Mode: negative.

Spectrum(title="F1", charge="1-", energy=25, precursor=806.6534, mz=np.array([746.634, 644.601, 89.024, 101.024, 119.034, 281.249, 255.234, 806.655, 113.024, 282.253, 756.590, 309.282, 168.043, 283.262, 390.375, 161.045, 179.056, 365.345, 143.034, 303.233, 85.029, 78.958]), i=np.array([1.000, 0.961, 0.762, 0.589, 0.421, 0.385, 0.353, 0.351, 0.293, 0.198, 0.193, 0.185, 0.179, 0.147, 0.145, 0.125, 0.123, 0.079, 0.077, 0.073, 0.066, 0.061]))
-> The ion is C48H88NO8-. Retention 730 s.
Peaks: 161.045 = C6H9O5-; 168.043 = C8H8O4-•; 179.056 = C6H11O6-; 255.234 = C16H31O2-; 281.249 = C18H33O2-; 303.233 = C20H31O2-; 309.282 = C20H37O2-; 390.375 = C26H48NO-; 644.601 = C42H78NO3-; 746.634 = C46H84NO6-; 806.655 = C48H88NO8- precursor

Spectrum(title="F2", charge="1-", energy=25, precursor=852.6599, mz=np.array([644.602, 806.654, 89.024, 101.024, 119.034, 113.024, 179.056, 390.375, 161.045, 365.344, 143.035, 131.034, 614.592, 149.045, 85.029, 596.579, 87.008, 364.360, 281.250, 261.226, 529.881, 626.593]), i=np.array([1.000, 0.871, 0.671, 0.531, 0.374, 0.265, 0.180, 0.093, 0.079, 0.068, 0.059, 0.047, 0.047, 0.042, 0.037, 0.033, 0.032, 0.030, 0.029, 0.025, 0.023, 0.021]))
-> The ion is C49H90NO10-. Likely class: Sphingolipids. Retention 731 s.
Peaks: 119.034 = C4H7O4-; 143.035 = C6H7O4-; 149.045 = C5H9O5-; 161.045 = C6H9O5-; 179.056 = C6H11O6-; 365.344 = C24H45O2-; 390.375 = C26H48NO-; 644.602 = C42H78NO3-; 806.654 = C48H88NO8-

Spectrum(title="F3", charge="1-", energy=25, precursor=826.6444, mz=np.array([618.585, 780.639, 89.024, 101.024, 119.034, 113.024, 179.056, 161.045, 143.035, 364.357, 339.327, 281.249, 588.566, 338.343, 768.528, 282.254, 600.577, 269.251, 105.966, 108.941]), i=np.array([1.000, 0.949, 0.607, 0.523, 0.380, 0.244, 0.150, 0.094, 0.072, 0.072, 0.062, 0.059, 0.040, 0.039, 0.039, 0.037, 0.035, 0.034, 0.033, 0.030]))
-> The ion is C47H88NO10-. Retention 733 s.
Peaks: 143.035 = C6H7O4-; 161.045 = C6H9O5-; 179.056 = C6H11O6-; 281.249 = C18H33O2-; 339.327 = C22H43O2-; 618.585 = C40H76NO3-; 780.639 = C46H86NO8-

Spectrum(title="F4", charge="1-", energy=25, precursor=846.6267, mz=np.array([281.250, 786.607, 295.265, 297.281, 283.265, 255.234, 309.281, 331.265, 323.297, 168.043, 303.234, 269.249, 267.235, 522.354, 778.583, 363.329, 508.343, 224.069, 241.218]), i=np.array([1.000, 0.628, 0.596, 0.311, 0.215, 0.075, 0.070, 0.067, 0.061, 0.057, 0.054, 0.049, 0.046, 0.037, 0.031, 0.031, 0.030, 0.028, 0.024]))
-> phosphatidylcholine; PC 37:1; C45H88NO8P; [M+HCOO]-. Retention 734 s.
Peaks: 168.043 = C4H11NO4P-; 255.234 = C16H31O2-; 269.249 = C17H33O2-; 281.250 = C18H33O2-; 283.265 = C18H35O2-; 295.265 = C19H35O2-; 297.281 = C19H37O2-; 303.234 = C20H31O2-; 309.281 = C20H37O2-; 323.297 = C21H39O2-; 331.265 = C22H35O2-

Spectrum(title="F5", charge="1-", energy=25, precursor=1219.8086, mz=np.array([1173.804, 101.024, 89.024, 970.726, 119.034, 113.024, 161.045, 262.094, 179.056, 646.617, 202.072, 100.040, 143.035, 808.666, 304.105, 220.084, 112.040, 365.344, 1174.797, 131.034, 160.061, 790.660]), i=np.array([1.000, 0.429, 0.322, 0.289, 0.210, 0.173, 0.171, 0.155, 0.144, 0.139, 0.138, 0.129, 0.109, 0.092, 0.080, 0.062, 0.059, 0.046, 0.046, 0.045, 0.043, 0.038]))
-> The ion is C63H115N2O20-. Likely class: Sphingolipids. Retention 736 s.
Peaks: 112.040 = C5H6NO2-; 143.035 = C6H7O4-; 160.061 = C6H10NO4-; 161.045 = C6H9O5-; 179.056 = C6H11O6-; 202.072 = C8H12NO5-; 220.084 = C8H14NO6-; 262.094 = C10H16NO7-; 304.105 = C12H18NO8-; 365.344 = C24H45O2-; 1173.804 = C62H113N2O18-

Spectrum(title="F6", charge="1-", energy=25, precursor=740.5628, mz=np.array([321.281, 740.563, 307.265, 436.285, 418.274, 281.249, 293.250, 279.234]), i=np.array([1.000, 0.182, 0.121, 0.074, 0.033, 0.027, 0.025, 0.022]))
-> The ion is C42H79NO7P-. Likely class: Glycerophospholipids. Retention 736 s.
Peaks: 307.265 = C20H35O2-; 321.281 = C21H37O2-; 436.285 = C21H43NO6P-; 740.563 = C42H79NO7P- precursor

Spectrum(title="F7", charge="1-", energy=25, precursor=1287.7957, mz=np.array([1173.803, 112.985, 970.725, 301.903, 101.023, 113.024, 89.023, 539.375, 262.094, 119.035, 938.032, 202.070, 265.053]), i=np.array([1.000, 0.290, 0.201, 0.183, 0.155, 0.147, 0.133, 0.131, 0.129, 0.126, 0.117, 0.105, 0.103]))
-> The ion is C64H114F3N2O20-. This ion alone may not settle the call. Retention 736 s.
Peaks: 113.024 = C5H5O3-; 119.035 = C4H7O4-

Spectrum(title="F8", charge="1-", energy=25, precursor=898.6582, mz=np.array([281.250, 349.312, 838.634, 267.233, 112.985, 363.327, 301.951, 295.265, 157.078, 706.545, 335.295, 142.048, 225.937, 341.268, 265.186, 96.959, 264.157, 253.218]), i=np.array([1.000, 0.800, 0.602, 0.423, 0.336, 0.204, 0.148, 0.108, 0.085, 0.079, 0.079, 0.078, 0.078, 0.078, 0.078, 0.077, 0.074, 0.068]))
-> PC 18:1_23:2, C49H92NO8P, [M+HCOO]-; phosphatidylcholine by its class-specific fragments. Retention 740 s.
Peaks: 253.218 = C16H29O2-; 267.233 = C17H31O2-; 281.250 = C18H33O2-; 295.265 = C19H35O2-; 349.312 = C23H41O2-; 363.327 = C24H43O2-; 838.634 = C48H89NO8P-

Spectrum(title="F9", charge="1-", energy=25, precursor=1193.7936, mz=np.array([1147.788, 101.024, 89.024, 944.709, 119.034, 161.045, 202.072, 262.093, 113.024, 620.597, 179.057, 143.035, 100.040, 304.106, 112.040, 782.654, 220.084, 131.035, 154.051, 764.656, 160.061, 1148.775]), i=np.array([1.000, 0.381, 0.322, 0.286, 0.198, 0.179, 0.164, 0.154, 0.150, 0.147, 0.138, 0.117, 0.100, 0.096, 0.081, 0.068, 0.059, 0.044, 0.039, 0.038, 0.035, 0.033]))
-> The ion is C61H113N2O20-. Likely class: Sphingolipids. Retention 740 s.
Peaks: 100.040 = C4H6NO2-; 119.034 = C4H7O4-; 131.035 = C5H7O4-; 143.035 = C6H7O4-; 161.045 = C6H9O5-; 179.057 = C6H11O6-; 202.072 = C8H12NO5-; 220.084 = C8H14NO6-; 262.093 = C10H16NO7-; 304.106 = C12H18NO8-; 782.654 = C46H88NO8-; 944.709 = C52H98NO13-; 1147.788 = C60H111N2O18-

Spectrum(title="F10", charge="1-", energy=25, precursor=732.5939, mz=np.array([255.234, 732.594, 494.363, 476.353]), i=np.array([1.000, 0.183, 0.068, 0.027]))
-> The ion is C41H83NO7P-. Likely class: Glycerophospholipids. Retention 744 s.
Peaks: 255.234 = C16H31O2-; 494.363 = C25H53NO6P-; 732.594 = C41H83NO7P- precursor

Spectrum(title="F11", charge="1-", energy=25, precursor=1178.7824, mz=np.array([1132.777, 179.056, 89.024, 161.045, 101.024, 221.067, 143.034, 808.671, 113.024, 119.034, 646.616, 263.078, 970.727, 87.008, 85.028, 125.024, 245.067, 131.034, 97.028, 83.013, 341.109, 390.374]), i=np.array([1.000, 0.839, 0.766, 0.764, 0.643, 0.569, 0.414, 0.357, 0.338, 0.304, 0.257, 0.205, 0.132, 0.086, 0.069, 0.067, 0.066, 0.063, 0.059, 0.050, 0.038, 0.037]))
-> The ion is C61H112NO20-. Likely class: Sphingolipids. Retention 746 s.
Peaks: 143.034 = C6H7O4-; 161.045 = C6H9O5-; 179.056 = C6H11O6-; 221.067 = C8H13O7-; 245.067 = C10H13O7-; 263.078 = C10H15O8-; 808.671 = C48H90NO8-; 1132.777 = C60H110NO18-

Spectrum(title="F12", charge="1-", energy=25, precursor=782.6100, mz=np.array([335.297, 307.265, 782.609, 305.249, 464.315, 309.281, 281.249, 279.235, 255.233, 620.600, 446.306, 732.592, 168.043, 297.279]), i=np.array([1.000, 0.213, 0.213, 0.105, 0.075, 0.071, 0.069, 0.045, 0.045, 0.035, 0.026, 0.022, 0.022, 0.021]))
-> C45H85NO7P-; most likely C45H86NO7P as [M-H]-. No structure assigned. Likely class: Glycerophospholipids. Retention 746 s.
Peaks: 255.233 = C16H31O2-; 281.249 = C18H33O2-; 305.249 = C20H33O2-; 307.265 = C20H35O2-; 309.281 = C20H37O2-; 335.297 = C22H39O2-; 464.315 = C23H47NO6P-; 782.609 = C45H85NO7P- precursor

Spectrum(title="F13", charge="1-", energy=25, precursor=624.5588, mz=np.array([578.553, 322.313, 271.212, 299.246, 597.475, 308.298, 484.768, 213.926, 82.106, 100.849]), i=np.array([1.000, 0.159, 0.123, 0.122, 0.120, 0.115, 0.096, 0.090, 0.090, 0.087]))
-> The ion is C38H74NO5-. Likely class: Sphingolipids. Retention 748 s.
Peaks: 322.313 = C21H40NO-; 578.553 = C37H72NO3-

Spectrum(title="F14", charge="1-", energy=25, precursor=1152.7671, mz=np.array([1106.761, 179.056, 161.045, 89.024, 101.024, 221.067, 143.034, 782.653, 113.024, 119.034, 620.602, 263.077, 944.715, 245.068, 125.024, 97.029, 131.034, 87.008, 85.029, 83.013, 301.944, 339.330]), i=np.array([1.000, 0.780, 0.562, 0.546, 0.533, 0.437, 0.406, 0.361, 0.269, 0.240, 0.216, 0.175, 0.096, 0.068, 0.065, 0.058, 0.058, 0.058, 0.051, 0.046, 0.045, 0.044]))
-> The ion is C59H110NO20-. Likely class: Sphingolipids. Retention 750 s.
Peaks: 83.013 = C4H3O2-; 85.029 = C4H5O2-; 87.008 = C3H3O3-; 119.034 = C4H7O4-; 125.024 = C6H5O3-; 143.034 = C6H7O4-; 161.045 = C6H9O5-; 179.056 = C6H11O6-; 221.067 = C8H13O7-; 245.068 = C10H13O7-; 263.077 = C10H15O8-; 782.653 = C46H88NO8-; 1106.761 = C58H108NO18-

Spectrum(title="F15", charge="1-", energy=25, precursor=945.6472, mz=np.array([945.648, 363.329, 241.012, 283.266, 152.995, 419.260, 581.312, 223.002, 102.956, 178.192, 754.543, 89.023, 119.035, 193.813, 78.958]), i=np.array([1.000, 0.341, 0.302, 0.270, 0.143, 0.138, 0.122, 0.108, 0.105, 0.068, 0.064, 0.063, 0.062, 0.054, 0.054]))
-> Level 3: PI 18:0_24:2 | C51H95O13P | [M-H]-. Retention 750 s.
Peaks: 78.958 = O3P-; 119.035 = C4H7O4-; 152.995 = C3H6O5P-; 223.002 = C6H8O7P-; 241.012 = C6H10O8P-; 419.260 = C28H35O3-; 581.312 = C27H50O11P-; 945.648 = C51H94O13P- precursor

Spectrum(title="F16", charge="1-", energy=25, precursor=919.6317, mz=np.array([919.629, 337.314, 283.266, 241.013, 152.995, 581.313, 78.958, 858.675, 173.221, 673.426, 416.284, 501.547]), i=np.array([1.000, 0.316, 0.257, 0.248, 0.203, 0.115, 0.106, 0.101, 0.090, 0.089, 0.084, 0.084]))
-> phosphatidylinositol; PI 18:0_22:1; C49H93O13P; [M-H]-. Retention 751 s.
Peaks: 78.958 = O3P-; 152.995 = C3H6O5P-; 241.013 = C6H10O8P-; 581.313 = C27H50O11P-; 919.629 = C49H92O13P- precursor

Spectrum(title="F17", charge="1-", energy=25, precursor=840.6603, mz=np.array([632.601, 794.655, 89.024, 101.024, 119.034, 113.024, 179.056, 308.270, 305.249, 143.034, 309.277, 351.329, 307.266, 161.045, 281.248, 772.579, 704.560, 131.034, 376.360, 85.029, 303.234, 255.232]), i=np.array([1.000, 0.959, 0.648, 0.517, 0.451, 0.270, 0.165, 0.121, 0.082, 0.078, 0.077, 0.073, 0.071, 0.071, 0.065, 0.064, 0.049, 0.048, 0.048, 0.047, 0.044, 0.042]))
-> The ion is C48H90NO10-. Retention 752 s.
Peaks: 119.034 = C4H7O4-; 131.034 = C5H7O4-; 161.045 = C6H9O5-; 303.234 = C20H31O2-; 305.249 = C20H33O2-; 307.266 = C20H35O2-; 351.329 = C23H43O2-; 376.360 = C25H46NO-; 632.601 = C41H78NO3-; 794.655 = C47H88NO8-

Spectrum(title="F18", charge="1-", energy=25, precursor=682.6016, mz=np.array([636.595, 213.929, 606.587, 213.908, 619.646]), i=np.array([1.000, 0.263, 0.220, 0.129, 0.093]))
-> The ion is C41H80NO6-. Retention 752 s.
Peaks: 636.595 = C40H78NO4-

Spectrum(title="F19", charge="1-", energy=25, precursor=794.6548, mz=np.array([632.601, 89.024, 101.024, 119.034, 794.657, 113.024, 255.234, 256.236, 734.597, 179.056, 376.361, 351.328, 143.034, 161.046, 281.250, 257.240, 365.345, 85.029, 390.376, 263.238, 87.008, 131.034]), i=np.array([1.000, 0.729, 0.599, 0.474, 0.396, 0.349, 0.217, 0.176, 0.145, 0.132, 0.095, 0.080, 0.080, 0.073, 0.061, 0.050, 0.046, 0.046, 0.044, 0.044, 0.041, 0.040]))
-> Lipid HexCer 41:2;O2 (C47H89NO8, [M-H]-); chains and positions are not fixed. Retention 754 s.
Peaks: 85.029 = C4H5O2-; 87.008 = C3H3O3-; 119.034 = C4H7O4-; 161.046 = C6H9O5-; 179.056 = C6H11O6-; 255.234 = C16H31O2-; 263.238 = C18H31O-; 281.250 = C18H33O2-; 351.328 = C23H43O2-; 390.376 = C26H48NO-; 632.601 = C41H78NO3-; 734.597 = C44H80NO7-; 794.657 = C47H88NO8- precursor

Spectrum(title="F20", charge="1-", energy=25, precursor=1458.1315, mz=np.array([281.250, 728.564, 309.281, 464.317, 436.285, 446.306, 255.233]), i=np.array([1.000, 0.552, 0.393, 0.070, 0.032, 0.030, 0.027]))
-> The ion is C82H159N2O14P2-. Likely class: Glycerophospholipids. This ion alone may not settle the call. Retention 755 s.
Peaks: 281.250 = C18H33O2-; 309.281 = C20H37O2-

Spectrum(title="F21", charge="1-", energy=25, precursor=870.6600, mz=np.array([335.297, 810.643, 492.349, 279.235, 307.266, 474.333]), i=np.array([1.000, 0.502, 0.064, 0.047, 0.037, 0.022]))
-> C49H93NO9P-; most likely C48H92NO7P as [M+HCOO]-. No structure assigned. Likely class: Glycerophospholipids. Retention 756 s.
Peaks: 335.297 = C22H39O2-

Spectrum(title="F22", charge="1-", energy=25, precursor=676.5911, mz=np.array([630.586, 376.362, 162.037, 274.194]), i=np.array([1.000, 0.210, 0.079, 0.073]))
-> The ion is C42H78NO5-. Retention 757 s.
Peaks: 630.586 = C41H76NO3-

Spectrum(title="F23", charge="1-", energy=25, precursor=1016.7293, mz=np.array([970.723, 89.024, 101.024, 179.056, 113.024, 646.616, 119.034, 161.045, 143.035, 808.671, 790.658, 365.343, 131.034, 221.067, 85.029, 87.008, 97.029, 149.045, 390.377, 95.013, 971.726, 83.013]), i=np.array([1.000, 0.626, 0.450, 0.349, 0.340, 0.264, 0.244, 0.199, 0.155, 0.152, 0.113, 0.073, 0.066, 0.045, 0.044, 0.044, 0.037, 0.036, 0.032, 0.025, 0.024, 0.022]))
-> The ion is C55H102NO15-. Likely class: Sphingolipids. Retention 757 s.
Peaks: 143.035 = C6H7O4-; 161.045 = C6H9O5-; 179.056 = C6H11O6-; 221.067 = C8H13O7-; 365.343 = C24H45O2-; 646.616 = C42H80NO3-; 790.658 = C48H88NO7-; 808.671 = C48H90NO8-; 970.723 = C54H100NO13-

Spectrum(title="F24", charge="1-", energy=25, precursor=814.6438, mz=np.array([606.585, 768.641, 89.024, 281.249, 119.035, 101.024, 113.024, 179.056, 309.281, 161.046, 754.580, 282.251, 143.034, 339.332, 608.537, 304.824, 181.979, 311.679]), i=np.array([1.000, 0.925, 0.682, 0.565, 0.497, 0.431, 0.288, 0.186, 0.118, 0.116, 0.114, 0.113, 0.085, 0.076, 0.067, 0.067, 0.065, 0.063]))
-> The ion is C46H88NO10-. Retention 757 s.
Peaks: 113.024 = C5H5O3-; 119.035 = C4H7O4-; 161.046 = C6H9O5-; 179.056 = C6H11O6-; 281.249 = C18H33O2-; 309.281 = C20H37O2-; 606.585 = C39H76NO3-

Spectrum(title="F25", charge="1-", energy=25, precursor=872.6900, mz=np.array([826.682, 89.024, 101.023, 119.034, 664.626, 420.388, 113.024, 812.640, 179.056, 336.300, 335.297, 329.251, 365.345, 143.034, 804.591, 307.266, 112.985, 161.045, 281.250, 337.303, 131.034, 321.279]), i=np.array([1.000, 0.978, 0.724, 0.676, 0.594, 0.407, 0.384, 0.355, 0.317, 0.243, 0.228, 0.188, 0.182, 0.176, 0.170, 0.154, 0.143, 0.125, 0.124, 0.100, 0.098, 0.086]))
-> The ion is C49H94NO11-. Retention 758 s.
Peaks: 119.034 = C4H7O4-; 131.034 = C5H7O4-; 143.034 = C6H7O4-; 161.045 = C6H9O5-; 179.056 = C6H11O6-; 281.250 = C18H33O2-; 307.266 = C20H35O2-; 335.297 = C22H39O2-; 664.626 = C42H82NO4-; 812.640 = C47H88O10-•; 826.682 = C48H92NO9-

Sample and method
Species: Homo sapiens
MS platform: ABI Sciex 6600 TripleTOF
Study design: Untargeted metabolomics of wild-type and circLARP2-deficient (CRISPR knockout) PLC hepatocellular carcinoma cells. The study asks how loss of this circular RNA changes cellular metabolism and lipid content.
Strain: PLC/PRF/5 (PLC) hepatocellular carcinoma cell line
Material: Cultured cells
Genotype: circLARP2 knockout
Sample: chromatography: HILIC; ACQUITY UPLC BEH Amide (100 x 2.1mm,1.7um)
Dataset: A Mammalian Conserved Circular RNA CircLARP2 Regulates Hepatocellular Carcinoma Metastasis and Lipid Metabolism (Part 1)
